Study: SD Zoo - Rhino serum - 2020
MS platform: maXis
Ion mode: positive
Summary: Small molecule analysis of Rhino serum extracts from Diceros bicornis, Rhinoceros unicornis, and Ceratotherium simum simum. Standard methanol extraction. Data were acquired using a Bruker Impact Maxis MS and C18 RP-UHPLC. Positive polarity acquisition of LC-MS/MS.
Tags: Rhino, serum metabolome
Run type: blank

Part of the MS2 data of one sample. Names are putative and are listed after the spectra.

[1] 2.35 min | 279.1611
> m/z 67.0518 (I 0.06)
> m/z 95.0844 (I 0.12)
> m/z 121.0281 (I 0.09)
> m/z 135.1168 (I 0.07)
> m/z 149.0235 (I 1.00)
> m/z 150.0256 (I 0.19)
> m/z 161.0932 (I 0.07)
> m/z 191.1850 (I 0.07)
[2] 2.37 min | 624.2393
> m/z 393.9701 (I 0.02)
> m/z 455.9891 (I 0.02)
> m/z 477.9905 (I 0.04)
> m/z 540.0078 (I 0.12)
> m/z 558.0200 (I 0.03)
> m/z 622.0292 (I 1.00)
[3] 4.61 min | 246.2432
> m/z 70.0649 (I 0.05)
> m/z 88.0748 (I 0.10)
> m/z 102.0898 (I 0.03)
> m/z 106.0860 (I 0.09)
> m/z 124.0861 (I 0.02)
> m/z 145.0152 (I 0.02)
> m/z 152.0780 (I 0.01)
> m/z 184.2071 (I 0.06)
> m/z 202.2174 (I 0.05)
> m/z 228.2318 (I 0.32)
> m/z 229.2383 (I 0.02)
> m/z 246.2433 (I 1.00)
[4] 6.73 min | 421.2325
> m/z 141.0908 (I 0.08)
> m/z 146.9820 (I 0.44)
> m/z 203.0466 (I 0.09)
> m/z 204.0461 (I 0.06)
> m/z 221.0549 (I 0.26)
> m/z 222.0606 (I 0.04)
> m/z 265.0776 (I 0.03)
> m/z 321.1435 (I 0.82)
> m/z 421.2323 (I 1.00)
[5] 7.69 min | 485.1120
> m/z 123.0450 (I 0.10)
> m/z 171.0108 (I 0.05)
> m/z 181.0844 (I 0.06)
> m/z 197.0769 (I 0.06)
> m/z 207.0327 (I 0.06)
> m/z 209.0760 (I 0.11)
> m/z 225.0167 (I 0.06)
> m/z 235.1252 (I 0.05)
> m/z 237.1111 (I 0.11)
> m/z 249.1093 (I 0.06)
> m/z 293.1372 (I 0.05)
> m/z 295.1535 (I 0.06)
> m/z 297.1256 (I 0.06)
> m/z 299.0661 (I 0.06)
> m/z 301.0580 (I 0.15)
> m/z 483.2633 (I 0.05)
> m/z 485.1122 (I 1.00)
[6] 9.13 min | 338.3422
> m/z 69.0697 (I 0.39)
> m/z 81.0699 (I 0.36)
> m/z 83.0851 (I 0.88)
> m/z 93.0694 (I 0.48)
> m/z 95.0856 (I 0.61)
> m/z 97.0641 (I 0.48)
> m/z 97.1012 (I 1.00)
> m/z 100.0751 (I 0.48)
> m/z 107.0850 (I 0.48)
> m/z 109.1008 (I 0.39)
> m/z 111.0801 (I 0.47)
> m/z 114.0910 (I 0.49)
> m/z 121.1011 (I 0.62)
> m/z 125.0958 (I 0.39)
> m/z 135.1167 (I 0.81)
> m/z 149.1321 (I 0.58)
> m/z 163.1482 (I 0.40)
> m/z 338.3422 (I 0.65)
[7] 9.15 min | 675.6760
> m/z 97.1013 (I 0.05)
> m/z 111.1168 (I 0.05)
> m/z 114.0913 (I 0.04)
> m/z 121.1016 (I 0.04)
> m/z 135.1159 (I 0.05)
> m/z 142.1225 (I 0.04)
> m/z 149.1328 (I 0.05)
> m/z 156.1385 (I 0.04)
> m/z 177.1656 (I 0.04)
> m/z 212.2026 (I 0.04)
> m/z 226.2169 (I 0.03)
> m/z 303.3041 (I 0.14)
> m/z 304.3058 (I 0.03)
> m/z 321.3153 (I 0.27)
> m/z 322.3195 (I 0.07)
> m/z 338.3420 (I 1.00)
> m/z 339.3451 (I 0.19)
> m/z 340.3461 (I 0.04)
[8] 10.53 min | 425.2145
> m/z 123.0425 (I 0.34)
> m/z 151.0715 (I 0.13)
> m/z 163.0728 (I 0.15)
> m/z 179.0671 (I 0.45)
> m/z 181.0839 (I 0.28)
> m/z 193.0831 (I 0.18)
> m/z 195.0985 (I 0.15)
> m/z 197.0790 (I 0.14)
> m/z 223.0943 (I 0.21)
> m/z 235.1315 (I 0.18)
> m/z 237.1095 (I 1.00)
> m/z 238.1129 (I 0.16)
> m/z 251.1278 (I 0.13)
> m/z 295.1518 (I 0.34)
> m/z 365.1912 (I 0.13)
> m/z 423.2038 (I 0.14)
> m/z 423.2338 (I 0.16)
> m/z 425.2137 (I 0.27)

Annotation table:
1 (279.1611): Neutral formula C16H22O4 ([M+H]+); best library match Dibutyl phthalate, SMILES C(CC)COC(=O)c1ccccc1C(=O)OCCCC. Ambiguous: Diisobutyl phthalate (CC(C)COC(=O)c1ccccc1C(=O)OCC(C)C) fits too. (Benzenoids / Benzene and substituted derivatives).
Peak assignments: 121.0281 = C7H5O2+; 135.1168 = C10H15+; 149.0235 = C8H5O3+
2 (624.2393): Not annotated.
3 (246.2432): Composition C14H32NO2+; not identified further.
Peak assignments: 184.2071 = C12H26N+ loss of C2H6O2; 202.2174 = C12H28NO+ loss of C2H4O; 228.2318 = C14H30NO+ loss of H2O; 246.2433 = C14H32NO2+ (precursor)
4 (421.2325): Ion C18H39NaO7P+, likely [M+Na]+ of C18H39O7P; structure open. Likely class: Organic phosphoric acids and derivatives.
Possible structures for C18H39O7P [M+Na]+ (probability): Tri(butoxyethyl)phosphate, CCCCOCCOP(=O)(OCCOCCCC)OCCOCCCC, p=17%; not listed, p=83%
Peak assignments: 141.0908 = C8H13O2+; 146.9820 = C2H5NaO4P+; 221.0549 = C6H15NaO5P+; 321.1435 = C12H27NaO6P+; 421.2323 = C18H39NaO7P+ (precursor)
5 (485.1120): Composition C23H21F3N2NaO3S+; not identified further. This ion alone may not settle the call.
Peak assignments: 171.0108 = C7H7O3S+; 207.0327 = C11H5FN2Na+; 293.1372 = C20H21S+; 485.1122 = C23H21F3N2NaO3S+ (precursor)
6 (338.3422): Composition C22H44NO+; not identified further. Likely class: Fatty Acyls.
Peak assignments: 69.0697 = C5H9+; 81.0699 = C6H9+; 83.0851 = C6H11+; 93.0694 = C7H9+; 95.0856 = C7H11+; 97.0641 = C6H9O+; 97.1012 = C7H13+; 100.0751 = C5H10NO+; 107.0850 = C8H11+; 109.1008 = C8H13+; 111.0801 = C7H11O+; 114.0910 = C6H12NO+; 121.1011 = C9H13+; 125.0958 = C8H13O+; 135.1167 = C10H15+; 149.1321 = C11H17+; 163.1482 = C12H19+; 338.3422 = C22H44NO+ (precursor)
7 (675.6760): Composition C44H87N2O2+; not identified further. Likely class: Fatty Acyls.
Peak assignments: 97.1013 = C7H13+; 111.1168 = C8H15+; 149.1328 = C11H17+; 303.3041 = C22H39+; 321.3153 = C22H41O+; 338.3420 = C22H44NO+
8 (425.2145): Ion C20H34NaO8+, likely [M+Na]+ of C20H34O8; structure open.
Peak assignments: 163.0728 = C8H12NaO2+; 193.0831 = C9H14NaO3+; 197.0790 = C8H14NaO4+; 223.0943 = C10H16NaO4+; 251.1278 = C14H19O4+; 425.2137 = C20H34NaO8+ (precursor)
